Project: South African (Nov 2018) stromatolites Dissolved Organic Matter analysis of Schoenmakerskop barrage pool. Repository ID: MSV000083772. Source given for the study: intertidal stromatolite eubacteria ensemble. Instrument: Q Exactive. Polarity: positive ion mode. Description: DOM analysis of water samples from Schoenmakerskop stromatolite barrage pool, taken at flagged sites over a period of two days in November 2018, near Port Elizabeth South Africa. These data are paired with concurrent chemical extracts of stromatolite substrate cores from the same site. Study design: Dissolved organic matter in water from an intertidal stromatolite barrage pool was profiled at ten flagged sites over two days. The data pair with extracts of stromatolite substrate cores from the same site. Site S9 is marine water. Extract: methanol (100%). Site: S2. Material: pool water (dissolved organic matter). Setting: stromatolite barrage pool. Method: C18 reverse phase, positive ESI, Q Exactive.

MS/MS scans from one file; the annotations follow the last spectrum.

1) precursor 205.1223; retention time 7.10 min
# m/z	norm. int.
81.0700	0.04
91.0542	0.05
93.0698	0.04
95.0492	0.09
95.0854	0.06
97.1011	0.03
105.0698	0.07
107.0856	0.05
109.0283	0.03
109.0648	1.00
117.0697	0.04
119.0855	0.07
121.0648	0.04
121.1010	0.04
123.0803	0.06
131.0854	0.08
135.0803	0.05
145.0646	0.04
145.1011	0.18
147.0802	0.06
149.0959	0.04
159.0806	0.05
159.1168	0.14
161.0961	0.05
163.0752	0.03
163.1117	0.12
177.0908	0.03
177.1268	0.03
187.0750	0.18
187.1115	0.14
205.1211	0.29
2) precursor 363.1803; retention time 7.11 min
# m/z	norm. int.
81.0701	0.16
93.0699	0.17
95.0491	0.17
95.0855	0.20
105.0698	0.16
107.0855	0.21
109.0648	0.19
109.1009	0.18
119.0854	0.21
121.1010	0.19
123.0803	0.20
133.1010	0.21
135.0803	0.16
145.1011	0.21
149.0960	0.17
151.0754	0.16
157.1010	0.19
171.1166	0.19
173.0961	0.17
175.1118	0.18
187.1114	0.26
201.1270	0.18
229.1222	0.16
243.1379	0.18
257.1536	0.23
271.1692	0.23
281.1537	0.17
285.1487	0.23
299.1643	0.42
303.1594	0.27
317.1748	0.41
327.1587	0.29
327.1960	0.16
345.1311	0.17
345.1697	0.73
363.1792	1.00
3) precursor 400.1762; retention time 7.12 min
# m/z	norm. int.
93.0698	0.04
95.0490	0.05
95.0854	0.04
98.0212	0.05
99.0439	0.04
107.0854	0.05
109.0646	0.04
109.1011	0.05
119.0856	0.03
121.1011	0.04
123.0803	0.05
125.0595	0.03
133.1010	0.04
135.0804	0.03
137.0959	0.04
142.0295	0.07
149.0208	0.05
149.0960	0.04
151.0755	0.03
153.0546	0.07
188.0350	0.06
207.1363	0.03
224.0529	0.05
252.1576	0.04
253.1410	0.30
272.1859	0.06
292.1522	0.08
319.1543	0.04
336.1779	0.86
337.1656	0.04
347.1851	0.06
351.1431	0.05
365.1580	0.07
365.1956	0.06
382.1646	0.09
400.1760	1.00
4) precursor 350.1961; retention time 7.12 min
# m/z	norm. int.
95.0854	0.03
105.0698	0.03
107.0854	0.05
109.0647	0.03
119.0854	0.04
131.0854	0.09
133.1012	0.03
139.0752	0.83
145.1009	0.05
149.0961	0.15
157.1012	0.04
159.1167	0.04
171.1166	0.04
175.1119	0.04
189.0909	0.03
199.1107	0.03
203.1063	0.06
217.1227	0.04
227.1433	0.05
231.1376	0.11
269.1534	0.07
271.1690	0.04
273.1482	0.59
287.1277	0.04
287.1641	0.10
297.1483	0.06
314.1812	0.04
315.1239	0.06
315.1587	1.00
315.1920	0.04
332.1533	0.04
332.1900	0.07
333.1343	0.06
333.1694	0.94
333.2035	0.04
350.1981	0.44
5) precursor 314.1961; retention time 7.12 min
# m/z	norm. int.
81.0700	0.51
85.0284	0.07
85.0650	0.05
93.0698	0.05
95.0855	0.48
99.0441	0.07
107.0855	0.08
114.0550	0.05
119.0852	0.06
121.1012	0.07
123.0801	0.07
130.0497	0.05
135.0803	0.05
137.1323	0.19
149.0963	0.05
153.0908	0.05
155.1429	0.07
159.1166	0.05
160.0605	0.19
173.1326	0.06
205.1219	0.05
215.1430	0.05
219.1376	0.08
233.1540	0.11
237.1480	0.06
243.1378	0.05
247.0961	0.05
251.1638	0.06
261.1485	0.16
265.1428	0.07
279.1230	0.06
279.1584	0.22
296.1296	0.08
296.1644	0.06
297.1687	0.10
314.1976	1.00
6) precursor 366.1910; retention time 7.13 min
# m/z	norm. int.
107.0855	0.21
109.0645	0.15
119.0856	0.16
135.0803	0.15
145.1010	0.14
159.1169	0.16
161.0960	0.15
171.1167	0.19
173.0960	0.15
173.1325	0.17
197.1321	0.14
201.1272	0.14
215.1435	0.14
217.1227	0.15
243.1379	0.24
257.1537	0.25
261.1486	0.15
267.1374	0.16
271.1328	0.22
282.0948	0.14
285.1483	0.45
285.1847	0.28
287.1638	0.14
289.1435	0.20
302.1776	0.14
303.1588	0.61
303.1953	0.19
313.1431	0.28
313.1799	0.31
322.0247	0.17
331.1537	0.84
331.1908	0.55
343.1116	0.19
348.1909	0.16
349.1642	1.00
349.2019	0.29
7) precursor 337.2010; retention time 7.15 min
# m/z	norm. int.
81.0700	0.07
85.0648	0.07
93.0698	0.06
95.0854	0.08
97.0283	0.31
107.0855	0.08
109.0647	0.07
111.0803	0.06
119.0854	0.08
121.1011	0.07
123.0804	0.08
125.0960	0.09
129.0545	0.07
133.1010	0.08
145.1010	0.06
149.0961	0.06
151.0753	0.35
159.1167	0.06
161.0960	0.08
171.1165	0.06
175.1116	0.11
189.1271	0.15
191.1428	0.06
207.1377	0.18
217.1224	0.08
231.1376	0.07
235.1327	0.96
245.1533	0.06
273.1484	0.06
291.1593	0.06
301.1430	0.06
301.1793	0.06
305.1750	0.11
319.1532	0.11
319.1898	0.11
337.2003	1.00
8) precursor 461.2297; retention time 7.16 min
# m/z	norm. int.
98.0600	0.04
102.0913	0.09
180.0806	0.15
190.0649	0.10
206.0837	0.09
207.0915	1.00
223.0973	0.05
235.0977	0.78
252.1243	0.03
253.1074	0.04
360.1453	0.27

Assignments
1 (205.1223): Ion formula C13H17O2+; adduct and structure open.
Peaks:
  m/z 205.1211 C13H17O2+ precursor
  m/z 187.1115 C13H15O+
  m/z 163.1117 C11H15O+
  m/z 161.0961 C11H13O+
  m/z 159.1168 C12H15+
  m/z 159.0806 C11H11O+
  m/z 149.0959 C10H13O+
  m/z 147.0802 C10H11O+
  m/z 145.1011 C11H13+
  m/z 135.0803 C9H11O+
  m/z 131.0854 C10H11+
  m/z 123.0803 C8H11O+
  m/z 121.0648 C8H9O+
  m/z 119.0855 C9H11+
  m/z 109.0648 C7H9O+
  m/z 107.0856 C8H11+
  m/z 105.0698 C8H9+
  m/z 95.0854 C7H11+
  m/z 95.0492 C6H7O+
  m/z 93.0698 C7H9+
  m/z 91.0542 C7H7+
  m/z 81.0700 C6H9+
2 (363.1803): Ion C20H27O6+, likely [M+H]+ of C20H26O6; structure open.
Peaks:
  m/z 363.1792 C20H27O6+ precursor
  m/z 345.1697 C20H25O5+
  m/z 327.1587 C20H23O4+
  m/z 317.1748 C19H25O4+
  m/z 303.1594 C18H23O4+
  m/z 299.1643 C19H23O3+
  m/z 285.1487 C18H21O3+
  m/z 281.1537 C19H21O2+
  m/z 271.1692 C18H23O2+
  m/z 257.1536 C17H21O2+
  m/z 243.1379 C16H19O2+
  m/z 229.1222 C15H17O2+
  m/z 201.1270 C14H17O+
  m/z 187.1114 C13H15O+
  m/z 175.1118 C12H15O+
  m/z 173.0961 C12H13O+
  m/z 171.1166 C13H15+
  m/z 157.1010 C12H13+
  m/z 151.0754 C9H11O2+
  m/z 149.0960 C10H13O+
  m/z 145.1011 C11H13+
  m/z 135.0803 C9H11O+
  m/z 133.1010 C10H13+
  m/z 123.0803 C8H11O+
  m/z 119.0854 C9H11+
  m/z 109.1009 C8H13+
  m/z 109.0648 C7H9O+
  m/z 107.0855 C8H11+
  m/z 105.0698 C8H9+
  m/z 95.0855 C7H11+
  m/z 95.0491 C6H7O+
  m/z 93.0699 C7H9+
  m/z 81.0701 C6H9+
3 (400.1762): Ion C17H31NNaO6S+, likely [M+Na]+ of C17H31NO6S; structure open. Class: Carboxylic acids and derivatives.
Peaks:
  m/z 400.1760 C17H31NNaO6S+ precursor
  m/z 382.1646 C17H29NNaO5S+
  m/z 336.1779 C16H27NNaO5+
  m/z 319.1543 C13H28NaO5S+
  m/z 292.1522 C14H23NNaO4+
  m/z 272.1859 C14H26NO4+
  m/z 253.1410 C12H22NaO4+
  m/z 252.1576 C12H23NNaO3+
  m/z 224.0529 C8H11NNaO5+
  m/z 153.0546 C8H9O3+
  m/z 149.0960 C10H13O+
  m/z 149.0208 C6H6NaO3+
  m/z 137.0959 C9H13O+
  m/z 133.1010 C10H13+
  m/z 123.0803 C8H11O+
  m/z 109.1011 C8H13+
  m/z 109.0646 C7H9O+
  m/z 107.0854 C8H11+
  m/z 99.0439 C5H7O2+
  m/z 98.0212 C2H5NNaO2+
  m/z 95.0854 C7H11+
  m/z 95.0490 C6H7O+
  m/z 93.0698 C7H9+
4 (350.1961): Ion C19H28NO5+, likely [M+NH4]+ of C19H24O5; structure open.
Peaks:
  m/z 350.1981 C19H28NO5+ precursor
  m/z 333.1694 C19H25O5+
  m/z 315.1587 C19H23O4+
  m/z 297.1483 C19H21O3+
  m/z 287.1641 C18H23O3+
  m/z 287.1277 C17H19O4+
  m/z 273.1482 C17H21O3+
  m/z 269.1534 C18H21O2+
  m/z 231.1376 C15H19O2+
  m/z 227.1433 C16H19O+
  m/z 217.1227 C14H17O2+
  m/z 203.1063 C13H15O2+
  m/z 171.1166 C13H15+
  m/z 157.1012 C12H13+
  m/z 149.0961 C10H13O+
  m/z 145.1009 C11H13+
  m/z 139.0752 C8H11O2+
  m/z 131.0854 C10H11+
  m/z 107.0854 C8H11+
5 (314.1961): Ion formula C16H28NO5+; adduct and structure open.
Peaks:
  m/z 314.1976 C16H28NO5+ precursor
  m/z 297.1687 C16H25O5+
  m/z 279.1584 C16H23O4+
  m/z 265.1428 C15H21O4+
  m/z 261.1485 C16H21O3+
  m/z 251.1638 C15H23O3+
  m/z 243.1378 C16H19O2+
  m/z 237.1480 C14H21O3+
  m/z 233.1540 C15H21O2+
  m/z 219.1376 C14H19O2+
  m/z 215.1430 C15H19O+
  m/z 205.1219 C13H17O2+
  m/z 173.1326 C13H17+
  m/z 160.0605 C6H10NO4+
  m/z 159.1166 C12H15+
  m/z 155.1429 C10H19O+
  m/z 153.0908 C9H13O2+
  m/z 149.0963 C10H13O+
  m/z 137.1323 C10H17+
  m/z 135.0803 C9H11O+
  m/z 123.0801 C8H11O+
  m/z 119.0852 C9H11+
  m/z 107.0855 C8H11+
  m/z 99.0441 C5H7O2+
  m/z 95.0855 C7H11+
  m/z 93.0698 C7H9+
  m/z 85.0650 C5H9O+
  m/z 85.0284 C4H5O2+
  m/z 81.0700 C6H9+
6 (366.1910): Ion C19H28NO6+, likely [M+NH4]+ of C19H24O6; structure open.
Peaks:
  m/z 349.1642 C19H25O6+
  m/z 331.1537 C19H23O5+
  m/z 313.1431 C19H21O4+
  m/z 303.1588 C18H23O4+
  m/z 289.1435 C17H21O4+
  m/z 287.1638 C18H23O3+
  m/z 285.1483 C18H21O3+
  m/z 271.1328 C17H19O3+
  m/z 267.1374 C18H19O2+
  m/z 261.1486 C16H21O3+
  m/z 257.1537 C17H21O2+
  m/z 243.1379 C16H19O2+
  m/z 217.1227 C14H17O2+
  m/z 215.1435 C15H19O+
  m/z 201.1272 C14H17O+
  m/z 197.1321 C15H17+
  m/z 173.1325 C13H17+
  m/z 173.0960 C12H13O+
  m/z 171.1167 C13H15+
  m/z 161.0960 C11H13O+
  m/z 159.1169 C12H15+
  m/z 145.1010 C11H13+
  m/z 135.0803 C9H11O+
  m/z 119.0856 C9H11+
  m/z 109.0645 C7H9O+
  m/z 107.0855 C8H11+
7 (337.2010): Ion formula C19H29O5+; adduct and structure open.
Peaks:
  m/z 337.2003 C19H29O5+ precursor
  m/z 319.1898 C19H27O4+
  m/z 305.1750 C18H25O4+
  m/z 301.1793 C19H25O3+
  m/z 291.1593 C17H23O4+
  m/z 273.1484 C17H21O3+
  m/z 245.1533 C16H21O2+
  m/z 235.1327 C14H19O3+
  m/z 231.1376 C15H19O2+
  m/z 217.1224 C14H17O2+
  m/z 207.1377 C13H19O2+
  m/z 191.1428 C13H19O+
  m/z 189.1271 C13H17O+
  m/z 175.1116 C12H15O+
  m/z 171.1165 C13H15+
  m/z 161.0960 C11H13O+
  m/z 159.1167 C12H15+
  m/z 151.0753 C9H11O2+
  m/z 149.0961 C10H13O+
  m/z 145.1010 C11H13+
  m/z 133.1010 C10H13+
  m/z 129.0545 C6H9O3+
  m/z 125.0960 C8H13O+
  m/z 123.0804 C8H11O+
  m/z 119.0854 C9H11+
  m/z 111.0803 C7H11O+
  m/z 109.0647 C7H9O+
  m/z 107.0855 C8H11+
  m/z 97.0283 C5H5O2+
  m/z 95.0854 C7H11+
  m/z 93.0698 C7H9+
  m/z 85.0648 C5H9O+
  m/z 81.0700 C6H9+
8 (461.2297): Ion C25H29N6O3+, likely [M+H]+ of C25H28N6O3; structure open. Class: Benzene and substituted derivatives.
Peaks:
  m/z 360.1453 C20H18N5O2+
  m/z 235.0977 C14H11N4+
  m/z 223.0973 C13H11N4+
  m/z 207.0915 C14H11N2+
  m/z 190.0649 C14H8N+
  m/z 180.0806 C13H10N+
  m/z 102.0913 C5H12NO+
